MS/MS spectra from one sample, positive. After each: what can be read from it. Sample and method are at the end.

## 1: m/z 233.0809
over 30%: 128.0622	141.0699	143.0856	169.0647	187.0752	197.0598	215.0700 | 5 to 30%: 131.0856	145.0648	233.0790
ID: Ion C13H13O4+, likely [M+H]+ of C13H12O4; structure open. (p = 0.90). tR 3.0 min.
Peak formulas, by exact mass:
m/z 128.0622 C10H8+•
m/z 131.0856 C10H11+
m/z 141.0699 C11H9+ (loss of C2H4O4)
m/z 143.0856 C11H11+ (loss of C2H2O4)
m/z 145.0648 C10H9O+ (loss of C3H4O3)
m/z 169.0647 C12H9O+ (loss of CH2O2 + H2O)
m/z 187.0752 C12H11O2+ (loss of CH2O2)
m/z 197.0598 C13H9O2+ (loss of 2 H2O)
m/z 215.0700 C13H11O3+ (loss of H2O)
m/z 233.0790 C13H13O4+ (precursor)
Candidates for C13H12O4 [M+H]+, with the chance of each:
2-[(E)-2-methyl-3-phenylprop-2-enylidene]propanedioic acid, CC(=Cc1ccccc1)C=C(C(=O)O)C(=O)O: 0.07
6-benzyl-3,3a,6,6a-tetrahydrofuro[3,2-b]furan-2,5-dione, O=C1CC2OC(=O)C(Cc3ccccc3)C2O1: 0.05
2-[2-(4-methylphenyl)ethenyl]but-2-enedioic acid, Cc1ccc(C=CC(=CC(=O)O)C(=O)O)cc1: 0.05
CC12Cc3ccccc3C1C(C(=O)O)C(=O)O2: 0.04
4-benzylidene-3-methylpent-2-enedioic acid, CC(=CC(=O)O)C(=Cc1ccccc1)C(=O)O: 0.04
something else: 0.75

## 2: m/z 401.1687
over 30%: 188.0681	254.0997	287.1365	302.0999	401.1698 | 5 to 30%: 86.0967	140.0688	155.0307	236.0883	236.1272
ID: Ion formula C19H26N2NaO6+; adduct and structure open. Another ion of the same compound would help confirm this. (p = 0.93). tR 3.0 min.
Peak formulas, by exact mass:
m/z 86.0967 C5H12N+
m/z 140.0688 C5H11NNaO2+
m/z 155.0307 C2H7N2O6+
m/z 188.0681 C9H11NNaO2+
m/z 236.1272 C11H19NNaO3+
m/z 254.0997 C10H17NNaO5+
m/z 287.1365 C14H20N2NaO3+
m/z 302.0999 C14H17NNaO5+ (loss of C5H9NO)
m/z 401.1698 C19H26N2NaO6+ (precursor)

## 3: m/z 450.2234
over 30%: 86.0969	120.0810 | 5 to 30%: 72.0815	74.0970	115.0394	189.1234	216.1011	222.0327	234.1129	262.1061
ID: Ion C22H32N3O7+, likely [M+H]+ of C22H31N3O7; structure open. (p = 0.96). tR 3.0 min.
Peak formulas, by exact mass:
m/z 72.0815 C4H10N+
m/z 74.0970 C4H12N+
m/z 86.0969 C5H12N+
m/z 115.0394 C5H7O3+
m/z 120.0810 C8H10N+
m/z 189.1234 C8H17N2O3+
m/z 234.1129 C13H16NO3+

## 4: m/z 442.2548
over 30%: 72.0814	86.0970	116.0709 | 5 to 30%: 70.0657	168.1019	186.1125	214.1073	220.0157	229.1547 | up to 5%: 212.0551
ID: Ion C21H36N3O7+, likely [M+H]+ of C21H35N3O7; structure open. Class: Carboxylic acids and derivatives. (p = 0.98). tR 3.1 min.
Peak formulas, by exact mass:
m/z 70.0657 C4H8N+
m/z 72.0814 C4H10N+
m/z 86.0970 C5H12N+
m/z 116.0709 C5H10NO2+
m/z 168.1019 C9H14NO2+
m/z 186.1125 C9H16NO3+
m/z 212.0551 C9H10NO5+
m/z 214.1073 C10H16NO4+
m/z 229.1547 C11H21N2O3+

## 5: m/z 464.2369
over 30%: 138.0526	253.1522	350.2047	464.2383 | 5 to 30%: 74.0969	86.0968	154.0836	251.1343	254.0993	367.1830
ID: Ion C21H35N3NaO7+, likely [M+Na]+ of C21H35N3O7; structure open. Another ion of the same compound would help confirm this. (p = 0.91). tR 3.1 min.
Peak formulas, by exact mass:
m/z 74.0969 C4H12N+
m/z 86.0968 C5H12N+
m/z 138.0526 C5H9NNaO2+
m/z 253.1522 C11H22N2NaO3+
m/z 254.0993 C7H16N3O7+
m/z 464.2383 C21H35N3NaO7+ (precursor)

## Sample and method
Organisms in the study include: Botrytis cinerea, Bacillus subtilis
Acquired on: Q Exactive HF
Method: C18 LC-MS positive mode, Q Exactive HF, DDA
Study: Botrytis-Bacillus - Interaction
Repository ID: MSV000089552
